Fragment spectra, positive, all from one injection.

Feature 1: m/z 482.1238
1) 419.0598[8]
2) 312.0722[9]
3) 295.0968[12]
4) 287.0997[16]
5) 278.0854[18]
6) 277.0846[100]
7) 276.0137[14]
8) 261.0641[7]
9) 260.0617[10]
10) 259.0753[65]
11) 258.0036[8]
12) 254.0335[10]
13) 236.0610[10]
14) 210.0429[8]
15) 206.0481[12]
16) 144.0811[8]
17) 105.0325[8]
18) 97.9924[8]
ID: No confident match or formula. RT 92 s.

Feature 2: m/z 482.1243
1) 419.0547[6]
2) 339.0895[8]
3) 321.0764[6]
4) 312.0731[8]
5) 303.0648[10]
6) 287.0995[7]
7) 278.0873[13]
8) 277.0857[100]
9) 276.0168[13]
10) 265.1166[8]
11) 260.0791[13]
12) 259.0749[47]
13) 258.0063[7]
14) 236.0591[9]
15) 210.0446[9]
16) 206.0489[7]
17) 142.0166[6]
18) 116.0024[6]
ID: No annotation. RT 93 s.

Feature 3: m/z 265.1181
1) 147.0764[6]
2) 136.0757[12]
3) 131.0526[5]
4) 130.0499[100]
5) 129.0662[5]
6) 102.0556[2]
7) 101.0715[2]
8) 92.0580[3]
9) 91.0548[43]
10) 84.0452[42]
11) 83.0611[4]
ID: Putatively Phenylacetylglutamine (C13H16N2O4, [M+H]+): N=C(O)CCC(N=C(O)Cc1ccccc1)C(=O)O. (Organic acids and derivatives > Carboxylic acids and derivatives). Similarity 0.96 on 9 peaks. RT 94 s.
Annotated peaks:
147.0764 C5H11N2O3+
136.0757 C8H10NO+ (*N=C(O)Cc1ccccc1)
130.0499 C5H8NO3+ (*C(CCC(=N)O)C(=O)O)
129.0662 C5H9N2O2+
102.0556 C4H8NO2+
101.0715 C4H9N2O+
91.0548 C7H7+ benzyl/tropylium
84.0452 C4H6NO+
83.0611 C4H7N2+

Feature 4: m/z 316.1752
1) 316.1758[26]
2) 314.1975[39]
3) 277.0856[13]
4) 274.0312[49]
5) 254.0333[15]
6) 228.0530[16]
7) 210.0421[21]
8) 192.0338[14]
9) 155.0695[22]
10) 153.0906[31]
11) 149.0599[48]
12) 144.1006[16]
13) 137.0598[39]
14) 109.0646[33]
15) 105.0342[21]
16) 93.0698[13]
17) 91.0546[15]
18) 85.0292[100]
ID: [M+H]+ of CAR 8:2;O2, C15H25NO6 (rule-based lipid annotation). RT 95 s.
Annotated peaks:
316.1758 precursor
155.0695 C8H11O3+
153.0906 C9H13O2+
149.0599 C9H9O2+
137.0598 C8H9O2+
109.0646 C7H9O+
105.0342 C7H5O+
93.0698 C7H9+
91.0546 C7H7+
85.0292 C4H5O2+

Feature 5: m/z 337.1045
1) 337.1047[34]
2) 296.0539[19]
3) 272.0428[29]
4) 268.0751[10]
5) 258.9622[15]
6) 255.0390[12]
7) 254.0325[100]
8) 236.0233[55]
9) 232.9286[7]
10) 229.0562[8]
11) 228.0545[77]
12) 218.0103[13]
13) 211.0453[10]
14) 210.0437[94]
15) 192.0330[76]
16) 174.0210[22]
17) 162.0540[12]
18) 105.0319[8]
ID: No annotation. RT 96 s.

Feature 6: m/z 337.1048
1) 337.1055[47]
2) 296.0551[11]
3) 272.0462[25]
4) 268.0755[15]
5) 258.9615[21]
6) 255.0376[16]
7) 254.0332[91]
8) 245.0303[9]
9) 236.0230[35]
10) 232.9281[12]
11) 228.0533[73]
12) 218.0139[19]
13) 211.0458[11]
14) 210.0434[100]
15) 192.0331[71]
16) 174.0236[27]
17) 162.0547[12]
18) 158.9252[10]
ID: No annotation. RT 97 s.

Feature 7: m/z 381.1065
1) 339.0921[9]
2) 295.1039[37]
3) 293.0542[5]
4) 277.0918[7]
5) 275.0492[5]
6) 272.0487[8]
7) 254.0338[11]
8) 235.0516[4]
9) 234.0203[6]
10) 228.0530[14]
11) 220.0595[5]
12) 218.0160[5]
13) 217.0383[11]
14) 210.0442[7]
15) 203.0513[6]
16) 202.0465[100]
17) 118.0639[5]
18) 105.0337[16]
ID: Ion formula C18H18N2NaO6+; adduct and structure open. Class: Benzene and substituted derivatives. RT 99 s.
Annotated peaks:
295.1039 C15H16N2NaO3+ (C3H2O3 lost)
228.0530 C12H8N2O3+•
220.0595 C11H10NO4+
202.0465 C9H9NNaO3+
105.0337 C7H5O+

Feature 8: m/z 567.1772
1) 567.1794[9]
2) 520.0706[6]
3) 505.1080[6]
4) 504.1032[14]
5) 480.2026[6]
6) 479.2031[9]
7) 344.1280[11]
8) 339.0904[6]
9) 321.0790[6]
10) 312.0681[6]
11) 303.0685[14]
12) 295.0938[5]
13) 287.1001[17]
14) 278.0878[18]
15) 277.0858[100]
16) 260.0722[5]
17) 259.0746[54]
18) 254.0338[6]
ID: Not annotated. RT 100 s.

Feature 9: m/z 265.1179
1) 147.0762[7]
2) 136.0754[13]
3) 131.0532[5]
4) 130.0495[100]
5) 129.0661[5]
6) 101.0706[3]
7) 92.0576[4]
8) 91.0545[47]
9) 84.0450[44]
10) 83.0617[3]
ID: Phenylacetylglutamine, C13H16N2O4, [M+H]+, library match (level 2). SMILES N=C(O)CCC(N=C(O)Cc1ccccc1)C(=O)O. Class: Carboxylic acids and derivatives. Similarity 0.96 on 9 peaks. RT 105 s.
Annotated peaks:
147.0762 C5H11N2O3+
136.0754 C8H10NO+ (*N=C(O)Cc1ccccc1)
130.0495 C5H8NO3+ (*C(CCC(=N)O)C(=O)O)
129.0661 C5H9N2O2+
101.0706 C4H9N2O+
91.0545 C7H7+ benzyl/tropylium
84.0450 C4H6NO+

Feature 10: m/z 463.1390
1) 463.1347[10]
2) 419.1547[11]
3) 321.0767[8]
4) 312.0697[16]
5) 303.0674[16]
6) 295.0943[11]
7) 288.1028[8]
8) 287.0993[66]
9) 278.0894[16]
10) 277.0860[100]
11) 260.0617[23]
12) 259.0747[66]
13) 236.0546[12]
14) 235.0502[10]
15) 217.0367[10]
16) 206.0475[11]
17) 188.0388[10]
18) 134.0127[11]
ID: No confident match or formula. RT 106 s.

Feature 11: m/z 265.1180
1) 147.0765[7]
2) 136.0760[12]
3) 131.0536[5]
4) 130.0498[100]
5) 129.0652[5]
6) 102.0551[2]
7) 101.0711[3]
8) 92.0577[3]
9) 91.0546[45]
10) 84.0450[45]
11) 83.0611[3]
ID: Neutral formula C13H16N2O4 ([M+H]+); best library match Phenylacetylglutamine, SMILES N=C(O)CCC(N=C(O)Cc1ccccc1)C(=O)O. Isomers are not excluded. (Organic acids and derivatives > Carboxylic acids and derivatives). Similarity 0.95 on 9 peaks. RT 107 s.
Annotated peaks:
147.0765 C5H11N2O3+
136.0760 C8H10NO+ (*N=C(O)Cc1ccccc1)
130.0498 C5H8NO3+ (*C(CCC(=N)O)C(=O)O)
129.0652 C5H9N2O2+
102.0551 C4H8NO2+
101.0711 C4H9N2O+
91.0546 C7H7+ benzyl/tropylium
84.0450 C4H6NO+
83.0611 C4H7N2+

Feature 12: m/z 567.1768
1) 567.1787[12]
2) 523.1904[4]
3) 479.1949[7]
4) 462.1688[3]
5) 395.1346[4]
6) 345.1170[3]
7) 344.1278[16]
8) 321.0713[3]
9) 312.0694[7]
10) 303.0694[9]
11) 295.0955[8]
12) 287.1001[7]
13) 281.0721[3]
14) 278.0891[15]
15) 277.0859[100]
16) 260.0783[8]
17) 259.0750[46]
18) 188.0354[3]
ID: Unknown. RT 109 s.

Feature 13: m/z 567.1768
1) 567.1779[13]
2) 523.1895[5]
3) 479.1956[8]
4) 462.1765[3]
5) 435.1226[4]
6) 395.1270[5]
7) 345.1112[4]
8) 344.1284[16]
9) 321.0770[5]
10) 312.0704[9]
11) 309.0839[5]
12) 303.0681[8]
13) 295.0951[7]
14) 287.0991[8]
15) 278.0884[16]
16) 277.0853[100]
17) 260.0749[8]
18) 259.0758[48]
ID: No confident match or formula. RT 111 s.

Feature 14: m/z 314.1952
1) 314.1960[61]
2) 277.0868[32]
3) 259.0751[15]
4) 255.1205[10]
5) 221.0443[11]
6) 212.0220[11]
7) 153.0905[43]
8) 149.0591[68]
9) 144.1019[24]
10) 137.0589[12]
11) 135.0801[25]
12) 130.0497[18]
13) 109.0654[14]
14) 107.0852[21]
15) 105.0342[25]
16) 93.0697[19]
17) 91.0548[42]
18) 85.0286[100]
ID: acylcarnitine; CAR 9:2;O; C16H27NO5; [M+H]+. RT 115 s.
Annotated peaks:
314.1960 precursor
153.0905 C9H13O2+
149.0591 C9H9O2+
144.1019 C7H14NO2+
137.0589 C8H9O2+
135.0801 C9H11O+
130.0497 C5H8NO3+
109.0654 C7H9O+
107.0852 C8H11+
105.0342 C7H5O+
93.0697 C7H9+
91.0548 C7H7+
85.0286 C4H5O2+

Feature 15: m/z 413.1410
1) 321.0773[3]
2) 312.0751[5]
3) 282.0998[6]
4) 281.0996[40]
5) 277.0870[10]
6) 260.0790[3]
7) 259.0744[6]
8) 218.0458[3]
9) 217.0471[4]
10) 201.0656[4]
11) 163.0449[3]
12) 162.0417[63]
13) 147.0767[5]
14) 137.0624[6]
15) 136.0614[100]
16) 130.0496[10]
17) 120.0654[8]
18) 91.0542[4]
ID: C15H20N6O8, [M+H]+: N6-Threonylcarbamoyladenosine or an isomer (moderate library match). CC(O)C(NC(=O)Nc1ncnc2c1ncn2C1OC(CO)C(O)C1O)C(=O)O. Class: Purine nucleosides. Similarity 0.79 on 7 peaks. RT 117 s.
Annotated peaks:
282.0998 C14H12N5O2+
281.0996 C10H13N6O4+
162.0417 C6H4N5O+
120.0654 C4H10NO3+

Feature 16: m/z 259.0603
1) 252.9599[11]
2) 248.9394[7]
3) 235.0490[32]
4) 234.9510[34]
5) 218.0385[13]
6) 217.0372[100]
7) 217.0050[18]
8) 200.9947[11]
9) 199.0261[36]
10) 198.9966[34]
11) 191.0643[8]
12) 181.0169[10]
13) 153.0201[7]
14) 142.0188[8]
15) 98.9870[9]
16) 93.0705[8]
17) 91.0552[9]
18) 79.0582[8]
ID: Unassigned. RT 121 s.

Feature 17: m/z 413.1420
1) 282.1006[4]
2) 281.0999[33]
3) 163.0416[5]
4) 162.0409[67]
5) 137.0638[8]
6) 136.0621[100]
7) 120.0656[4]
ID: [M+H]+ of N6-Threonylcarbamoyladenosine (C15H20N6O8); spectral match. C(=O)(Nc1ncnc2c1ncn2C1OC(CO)C(O)C1O)NC(C(=O)O)C(C)O. Belongs to Purine nucleosides. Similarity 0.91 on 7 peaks. RT 127 s.
Annotated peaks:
281.0999 C10H13N6O4+ (*n1cnc2c(NC(=O)NC(C(=O)O)C(C)O)ncnc21)
162.0409 C6H4N5O+
136.0621 C5H6N5+ protonated adenine
120.0656 C4H10NO3+ (*NC(C(=O)O)C(C)O)

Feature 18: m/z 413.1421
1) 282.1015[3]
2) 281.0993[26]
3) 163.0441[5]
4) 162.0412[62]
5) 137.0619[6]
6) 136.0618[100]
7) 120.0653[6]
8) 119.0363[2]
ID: Level 2: N6-Threonylcarbamoyladenosine | C15H20N6O8 | [M+H]+ | CC(O)C(NC(=O)Nc1ncnc2c1ncn2C1OC(CO)C(O)C1O)C(=O)O. (Nucleosides, nucleotides, and analogues > Purine nucleosides). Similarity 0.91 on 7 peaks. RT 129 s.
Annotated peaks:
281.0993 C10H13N6O4+ (*n1cnc2c(NC(=O)NC(C(=O)O)C(C)O)ncnc21)
162.0412 C6H4N5O+
136.0618 C5H6N5+ protonated adenine
120.0653 C4H10NO3+ (*NC(C(=O)O)C(C)O)

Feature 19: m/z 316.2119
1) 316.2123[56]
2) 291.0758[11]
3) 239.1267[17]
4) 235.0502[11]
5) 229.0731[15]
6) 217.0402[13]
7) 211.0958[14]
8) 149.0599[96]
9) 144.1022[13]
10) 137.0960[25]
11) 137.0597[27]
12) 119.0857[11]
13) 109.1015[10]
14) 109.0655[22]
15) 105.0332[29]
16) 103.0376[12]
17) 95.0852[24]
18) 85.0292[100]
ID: Fragments are those of a acylcarnitine. Mass fits CAR 9:1;O, C16H29NO5, as [M+H]+. RT 129 s.
Annotated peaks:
316.2123 precursor
239.1267 C13H19O4+ (C3H11NO lost)
149.0599 C9H9O2+
144.1022 C7H14NO2+
137.0960 C9H13O+
137.0597 C8H9O2+
119.0857 C9H11+
109.1015 C8H13+
109.0655 C7H9O+
105.0332 C7H5O+
95.0852 C7H11+
85.0292 C4H5O2+

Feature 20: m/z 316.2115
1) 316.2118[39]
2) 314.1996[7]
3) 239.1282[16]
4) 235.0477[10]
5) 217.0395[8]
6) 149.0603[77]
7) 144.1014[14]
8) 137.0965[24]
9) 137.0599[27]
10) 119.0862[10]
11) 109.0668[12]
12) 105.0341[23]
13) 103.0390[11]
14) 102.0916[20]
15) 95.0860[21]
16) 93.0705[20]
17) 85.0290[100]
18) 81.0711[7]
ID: CAR 9:1;O, C16H29NO5, [M+H]+; acylcarnitine by its class-specific fragments. The places of the oxygens and of any double bond are not determined. RT 130 s.
Annotated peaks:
316.2118 precursor
239.1282 C13H19O4+ (C3H11NO lost)
149.0603 C9H9O2+
144.1014 C7H14NO2+
137.0965 C9H13O+
137.0599 C8H9O2+
119.0862 C9H11+
105.0341 C7H5O+
103.0390 C4H7O3+
102.0916 C5H12NO+
95.0860 C7H11+
93.0705 C7H9+
85.0290 C4H5O2+

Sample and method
Sample origin: Homo sapiens
Instrument: impact
Study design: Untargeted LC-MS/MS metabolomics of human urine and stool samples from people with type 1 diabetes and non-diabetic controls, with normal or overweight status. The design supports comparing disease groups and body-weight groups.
Clinical group: type 1 diabetes
Material: Urine
Method: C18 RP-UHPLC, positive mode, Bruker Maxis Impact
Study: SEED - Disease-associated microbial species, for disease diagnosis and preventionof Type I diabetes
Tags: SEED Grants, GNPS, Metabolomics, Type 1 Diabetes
